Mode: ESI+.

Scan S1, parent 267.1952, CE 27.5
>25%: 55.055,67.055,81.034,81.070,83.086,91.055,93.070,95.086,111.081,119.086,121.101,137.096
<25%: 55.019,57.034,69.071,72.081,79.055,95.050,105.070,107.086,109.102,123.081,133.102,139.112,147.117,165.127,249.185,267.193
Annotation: Ion formula C16H27O3+; adduct and structure open. (p = 0.99).
Assigned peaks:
- 249.185 C16H25O2+
- 165.127 C11H17O+
- 147.117 C11H15+
- 139.112 C9H15O+
- 137.096 C9H13O+
- 133.102 C10H13+
- 123.081 C8H11O+
- 121.101 C9H13+
- 119.086 C9H11+
- 111.081 C7H11O+
- 109.102 C8H13+
- 107.086 C8H11+
- 105.070 C8H9+
- 95.086 C7H11+
- 95.050 C6H7O+
- 93.070 C7H9+
- 91.055 C7H7+
- 83.086 C6H11+
- 81.070 C6H9+
- 81.034 C5H5O+
- 79.055 C6H7+
- 69.071 C5H9+
- 67.055 C5H7+
- 57.034 C3H5O+
- 55.055 C4H7+
- 55.019 C3H3O+

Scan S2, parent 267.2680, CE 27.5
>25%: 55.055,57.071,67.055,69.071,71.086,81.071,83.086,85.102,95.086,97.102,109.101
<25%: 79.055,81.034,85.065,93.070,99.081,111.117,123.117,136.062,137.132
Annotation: Ion formula C18H35O+; adduct and structure open. (p = 1.00).
Assigned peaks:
- 137.132 C10H17+
- 123.117 C9H15+
- 111.117 C8H15+
- 109.101 C8H13+
- 97.102 C7H13+
- 95.086 C7H11+
- 85.102 C6H13+
- 85.065 C5H9O+
- 83.086 C6H11+
- 81.071 C6H9+
- 79.055 C6H7+
- 71.086 C5H11+
- 69.071 C5H9+
- 67.055 C5H7+
- 57.071 C4H9+
- 55.055 C4H7+
Possible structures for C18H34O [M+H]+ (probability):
- 0.05 octadec-1-yn-3-ol, C#CC(O)CCCCCCCCCCCCCCC
- 0.05 octadec-1-en-5-one, C=CCCC(=O)CCCCCCCCCCCCC
- 0.04 octadec-17-en-6-one, C=CCCCCCCCCCCC(=O)CCCCC
- 0.86 none of these

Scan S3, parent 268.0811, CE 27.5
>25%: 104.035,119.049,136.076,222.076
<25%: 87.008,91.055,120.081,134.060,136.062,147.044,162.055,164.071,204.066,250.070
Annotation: C12H14NO6+; most likely C12H13NO6 as [M+H]+. No structure assigned. (p = 0.96).
Assigned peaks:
- 222.076 C11H12NO4+
- 204.066 C11H10NO3+
- 164.071 C9H10NO2+
- 162.055 C9H8NO2+
- 147.044 C9H7O2+
- 136.076 C8H10NO+
- 134.060 C8H8NO+
- 119.049 C8H7O+
- 104.035 C3H6NO3+
- 91.055 C7H7+
- 87.008 C3H3O3+

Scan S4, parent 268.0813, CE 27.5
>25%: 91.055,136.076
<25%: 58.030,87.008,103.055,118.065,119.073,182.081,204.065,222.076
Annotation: C12H14NO6+; most likely C12H13NO6 as [M+H]+. No structure assigned. (p = 0.99).
Assigned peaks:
- 222.076 C11H12NO4+
- 204.065 C11H10NO3+
- 182.081 C9H12NO3+
- 136.076 C8H10NO+
- 119.073 C8H9N+•
- 118.065 C8H8N+
- 103.055 C8H7+
- 91.055 C7H7+
- 87.008 C3H3O3+
- 58.030 C2H4NO+
Possible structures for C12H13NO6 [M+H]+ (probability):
- 0.14 O=C(O)CC(=O)N(O)C(Cc1ccccc1)C(=O)O (in silico)
- 0.86 none of these

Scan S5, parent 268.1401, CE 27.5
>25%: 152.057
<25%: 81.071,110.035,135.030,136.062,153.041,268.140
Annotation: C11H18N5O3+; most likely C11H17N5O3 as [M+H]+. No structure assigned. Likely class: Imidazopyrimidines. (p = 0.99).
Assigned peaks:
- 268.140 C11H18N5O3+ precursor
- 153.041 C5H5N4O2+
- 152.057 C5H6N5O+
- 136.062 C5H6N5+
- 135.030 C5H3N4O+

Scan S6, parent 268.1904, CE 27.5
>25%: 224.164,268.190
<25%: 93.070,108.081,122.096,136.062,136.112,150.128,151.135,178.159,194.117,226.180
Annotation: Ion formula C15H26NO3+; adduct and structure open. (p = 0.96).
Assigned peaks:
- 268.190 C15H26NO3+ precursor
- 224.164 C13H22NO2+
- 178.159 C12H20N+
- 150.128 C10H16N+
- 122.096 C8H12N+
- 108.081 C7H10N+

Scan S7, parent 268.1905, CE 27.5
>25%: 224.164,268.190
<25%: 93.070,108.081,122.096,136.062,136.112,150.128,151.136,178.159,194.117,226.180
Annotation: Ion formula C15H26NO3+; adduct and structure open. (p = 0.96).
Assigned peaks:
- 268.190 C15H26NO3+ precursor
- 224.164 C13H22NO2+
- 150.128 C10H16N+
- 122.096 C8H12N+
- 108.081 C7H10N+

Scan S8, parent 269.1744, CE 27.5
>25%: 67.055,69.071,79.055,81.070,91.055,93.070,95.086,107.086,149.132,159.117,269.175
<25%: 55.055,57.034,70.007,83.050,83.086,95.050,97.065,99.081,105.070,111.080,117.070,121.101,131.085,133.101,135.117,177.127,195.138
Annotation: Ion formula C15H25O4+; adduct and structure open. (p = 1.00).
Assigned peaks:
- 269.175 C15H25O4+ precursor
- 195.138 C12H19O2+
- 177.127 C12H17O+
- 159.117 C12H15+
- 149.132 C11H17+
- 135.117 C10H15+
- 133.101 C10H13+
- 131.085 C10H11+
- 121.101 C9H13+
- 117.070 C9H9+
- 111.080 C7H11O+
- 107.086 C8H11+
- 105.070 C8H9+
- 99.081 C6H11O+
- 97.065 C6H9O+
- 95.086 C7H11+
- 95.050 C6H7O+
- 93.070 C7H9+
- 91.055 C7H7+
- 83.086 C6H11+
- 83.050 C5H7O+
- 81.070 C6H9+
- 79.055 C6H7+
- 69.071 C5H9+
- 67.055 C5H7+
- 57.034 C3H5O+
- 55.055 C4H7+

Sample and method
Organism listed for the study: Passiflora edulis
Mass spectrometer: Q Exactive
Data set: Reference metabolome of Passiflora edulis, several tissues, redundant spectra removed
